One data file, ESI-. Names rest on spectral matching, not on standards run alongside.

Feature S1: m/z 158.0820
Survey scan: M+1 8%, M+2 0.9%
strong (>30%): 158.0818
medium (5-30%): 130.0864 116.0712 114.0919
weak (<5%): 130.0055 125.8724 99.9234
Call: Composition C7H12NO3-; not identified further. Estimated probability 1.00. RT = 0.3 min Energy setting: 40.
Peak formulas, by exact mass: 114.0919 = C6H12NO- (CO2 lost); 116.0712 = C5H10NO2- (C2H2O lost); 130.0864 = C6H12NO2- (CO lost); 158.0818 = precursor

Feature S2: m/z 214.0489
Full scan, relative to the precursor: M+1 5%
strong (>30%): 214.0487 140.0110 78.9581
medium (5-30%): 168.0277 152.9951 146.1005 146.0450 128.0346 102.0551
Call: Composition C5H13NO6P-; not identified further. Estimated probability 1.00. RT = 0.4 min Energy setting: 40.
Peak formulas, by exact mass: 78.9581 = O3P-; 102.0551 = C4H8NO2-; 128.0346 = C5H6NO3- (H7O3P lost); 140.0110 = C2H7NO4P- (C3H6O2 lost); 152.9951 = C3H6O5P- (C2H7NO lost); 214.0487 = precursor

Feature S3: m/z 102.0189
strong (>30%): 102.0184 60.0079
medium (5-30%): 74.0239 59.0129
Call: Composition C3H4NO3-; not identified further. Estimated probability 0.97. RT = 0.1 min Energy setting: 40.
Peak formulas, by exact mass: 59.0129 = C2H3O2- (HNCO lost); 60.0079 = CH2NO2- (C2H2O lost); 74.0239 = C2H4NO2- (CO lost); 102.0184 = precursor

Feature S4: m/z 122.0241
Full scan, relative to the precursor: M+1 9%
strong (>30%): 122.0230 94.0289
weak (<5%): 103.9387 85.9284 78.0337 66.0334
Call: C6H4NO2-; most likely C6H5NO2 as [M-H]-. No structure assigned. Estimated probability 0.98. RT = 0.3 min Energy setting: 40.
Peak formulas, by exact mass: 66.0334 = C4H4N- (C2O2 lost); 94.0289 = C5H4NO- (CO lost); 122.0230 = precursor
Chance of each structure for C6H5NO2 [M-H]-: 0.24 Isonicotinic acid, O=C(O)c1ccncc1; 0.10 nicotinic acid, O=C(O)c1cccnc1; 0.10 1,4-dihydrofuro[3,4-b]pyrrol-6-one, O=C1OCc2cc[nH]c21; 0.06 2-hydroxy-4-iminocyclohexa-2,5-dien-1-one, N=C1C=CC(=O)C(O)=C1; 0.05 1H-pyrrole-2,5-dicarbaldehyde, O=Cc1ccc(C=O)[nH]1; 0.45 something else

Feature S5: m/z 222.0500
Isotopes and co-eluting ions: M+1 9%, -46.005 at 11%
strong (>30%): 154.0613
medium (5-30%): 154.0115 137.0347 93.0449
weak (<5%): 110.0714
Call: Composition C7H9N3NaO4-; not identified further. Class: Carboxylic acids and derivatives. Another ion of the same compound would help confirm this. Estimated probability 0.97. RT = 0.4 min Energy setting: 40.
Peak formulas, by exact mass: 93.0449 = C5H5N2-; 137.0347 = C6H5N2O2- (CH4NNaO2 lost); 154.0115 = C4H5NNaO4- (C3H4N2 lost); 154.0613 = C6H8N3O2- (CHNaO2 lost)

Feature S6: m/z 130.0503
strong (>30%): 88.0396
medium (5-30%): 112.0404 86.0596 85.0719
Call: C5H8NO3-; most likely C5H9NO3 as [M-H]-. No structure assigned. Estimated probability 0.97. RT = 0.1 min Energy setting: 40.
Peak formulas, by exact mass: 86.0596 = C4H8NO- (CO2 lost); 88.0396 = C3H6NO2- (C2H2O lost); 112.0404 = C5H6NO2- (H2O lost)
Chance of each structure for C5H9NO3 [M-H]-: 0.11 N-acetylalanine, CC(=O)NC(C)C(=O)O; 0.04 4-hydroxyproline, O=C(O)C1CC(O)CN1; 0.85 something else

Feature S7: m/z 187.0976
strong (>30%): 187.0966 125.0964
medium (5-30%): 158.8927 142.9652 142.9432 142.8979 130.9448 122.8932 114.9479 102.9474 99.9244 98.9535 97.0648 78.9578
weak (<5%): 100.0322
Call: C9H15O4-; most likely C9H16O4 as [M-H]-. No structure assigned. Estimated probability 0.95. RT = 0.2 min Energy setting: 40.
Peak formulas, by exact mass: 97.0648 = C6H9O- (C3H6O3 lost); 125.0964 = C8H13O- (CH2O3 lost); 187.0966 = precursor
Chance of each structure for C9H16O4 [M-H]-: 0.32 Azelaic acid, O=C(O)CCCCCCCC(=O)O; 0.12 3-ethylheptanedioic acid, CCC(CCCC(=O)O)CC(=O)O; 0.08 3-propylhexanedioic acid, CCCC(CCC(=O)O)CC(=O)O; 0.04 4-methyloctanedioic acid, CC(CCCC(=O)O)CCC(=O)O; 0.44 something else

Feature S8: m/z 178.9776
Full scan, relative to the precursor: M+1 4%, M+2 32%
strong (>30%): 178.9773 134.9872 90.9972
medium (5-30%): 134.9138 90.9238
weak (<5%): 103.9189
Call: No annotation. RT = 0.1 min Energy setting: 40.

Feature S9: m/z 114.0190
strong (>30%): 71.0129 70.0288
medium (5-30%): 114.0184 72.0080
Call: Composition C4H4NO3-; not identified further. May be an in-source fragment. Estimated probability 0.92. RT = 0.4 min Energy setting: 40.
Peak formulas, by exact mass: 70.0288 = C3H4NO- (CO2 lost); 71.0129 = C3H3O2- (HNCO lost); 72.0080 = C2H2NO2- (C2H2O lost); 114.0184 = precursor

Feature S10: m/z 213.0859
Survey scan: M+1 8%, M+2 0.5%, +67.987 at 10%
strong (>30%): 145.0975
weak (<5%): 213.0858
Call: Composition C7H14N2NaO4-; not identified further. Another ion of the same compound would help confirm this. Estimated probability 0.94. RT = 0.4 min Energy setting: 40.
Peak formulas, by exact mass: 145.0975 = C6H13N2O2- (CHNaO2 lost); 213.0858 = precursor

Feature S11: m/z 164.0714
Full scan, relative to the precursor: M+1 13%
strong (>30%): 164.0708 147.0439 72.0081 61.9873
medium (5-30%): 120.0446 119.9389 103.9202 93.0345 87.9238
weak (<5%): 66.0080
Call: Composition C9H10NO2-; not identified further. Estimated probability 0.98. RT = 0.1 min Energy setting: 40.
Peak formulas, by exact mass: 72.0081 = C2H2NO2- (C7H8 lost); 93.0345 = C6H5O- (C3H5NO lost); 120.0446 = C7H6NO- (C2H4O lost); 147.0439 = C9H7O2- (NH3 lost); 164.0708 = precursor

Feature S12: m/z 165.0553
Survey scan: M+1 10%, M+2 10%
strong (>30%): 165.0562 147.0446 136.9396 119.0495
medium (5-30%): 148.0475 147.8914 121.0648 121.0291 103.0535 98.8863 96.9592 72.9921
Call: Composition C9H9O3-; not identified further. Estimated probability 1.00. RT = 0.3 min Energy setting: 40.
Peak formulas, by exact mass: 72.9921 = C2HO3- (C7H8 lost); 103.0535 = C8H7- (CH2O3 lost); 119.0495 = C8H7O- (CH2O2 lost); 121.0291 = C7H5O2- (C2H4O lost); 121.0648 = C8H9O- (CO2 lost); 147.0446 = C9H7O2- (H2O lost); 165.0562 = precursor

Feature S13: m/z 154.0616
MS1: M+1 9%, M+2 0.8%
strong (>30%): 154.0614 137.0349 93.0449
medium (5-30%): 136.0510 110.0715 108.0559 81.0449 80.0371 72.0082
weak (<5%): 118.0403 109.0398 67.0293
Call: C6H9N3O2, seen as [M-H]-. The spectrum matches histidine, NC(Cc1c[nH]cn1)C(=O)O (MSI level 2). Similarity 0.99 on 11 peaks. RT = 0.4 min Energy setting: 40.
Peak formulas, by exact mass: 67.0293 = C3H3N2- (C3H5NO2 lost); 72.0082 = C2H2NO2- (C4H6N2 lost); 81.0449 = C4H5N2- (C2H3NO2 lost); 93.0449 = C5H5N2- (CH3NO2 lost); 108.0559 = C5H6N3- (CH2O2 lost); 109.0398 = C5H5N2O- (CH3NO lost); 110.0715 = C5H8N3- (CO2 lost); 118.0403 = C6H4N3- (2 H2O lost); 136.0510 = C6H6N3O- (H2O lost); 137.0349 = C6H5N2O2- (NH3 lost); 154.0614 = precursor

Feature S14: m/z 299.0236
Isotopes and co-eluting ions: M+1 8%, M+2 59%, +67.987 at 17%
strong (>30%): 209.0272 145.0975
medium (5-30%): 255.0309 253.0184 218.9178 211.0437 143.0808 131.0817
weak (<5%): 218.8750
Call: No annotation. RT = 0.4 min Energy setting: 40.

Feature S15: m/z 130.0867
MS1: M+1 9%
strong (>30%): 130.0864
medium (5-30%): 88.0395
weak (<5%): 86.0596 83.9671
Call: Composition C6H12NO2-; not identified further. Estimated probability 1.00. RT = 0.1 min Energy setting: 40.
Peak formulas, by exact mass: 86.0596 = C4H8NO- (C2H4O lost); 88.0395 = C3H6NO2- (C3H6 lost); 130.0864 = precursor

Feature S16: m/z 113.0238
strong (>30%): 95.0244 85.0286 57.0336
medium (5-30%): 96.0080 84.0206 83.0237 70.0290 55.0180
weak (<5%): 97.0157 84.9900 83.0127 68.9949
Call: Composition C5H5O3-; not identified further. May be an in-source fragment. Estimated probability 0.93. RT = 0.4 min Energy setting: 40.
Peak formulas, by exact mass: 55.0180 = C3H3O- (C2H2O2 lost); 57.0336 = C3H5O- (C2O2 lost); 83.0127 = C4H3O2- (CH2O lost); 85.0286 = C4H5O2- (CO lost)

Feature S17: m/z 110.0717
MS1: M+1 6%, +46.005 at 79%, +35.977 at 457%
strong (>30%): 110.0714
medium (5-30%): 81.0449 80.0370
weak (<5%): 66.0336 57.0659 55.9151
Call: C5H8N3-; most likely C5H9N3 as [M-H]-. No structure assigned. Estimated probability 0.99. RT = 0.4 min Energy setting: 40.
Peak formulas, by exact mass: 66.0336 = C4H4N- (CH4N2 lost); 81.0449 = C4H5N2- (CH3N lost); 110.0714 = precursor
Chance of each structure for C5H9N3 [M-H]-: 0.24 Histamine, NCCc1c[nH]cn1; 0.13 Betazole, NCCc1ccn[nH]1; 0.63 something else

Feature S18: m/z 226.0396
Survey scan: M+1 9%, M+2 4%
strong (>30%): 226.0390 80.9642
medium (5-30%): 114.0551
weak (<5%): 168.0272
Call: C6H12NO6S-; most likely C6H13NO6S as [M-H]-. No structure assigned. Class: Carboxylic acids and derivatives. Estimated probability 0.98. RT = 0.4 min Energy setting: 40.
Peak formulas, by exact mass: 80.9642 = HO3S-; 114.0551 = C5H8NO2-; 226.0390 = precursor
Chance of each structure for C6H13NO6S [M-H]-: 0.15 CC(CO)NC(CS(=O)(=O)O)C(=O)O (in silico); 0.85 something else
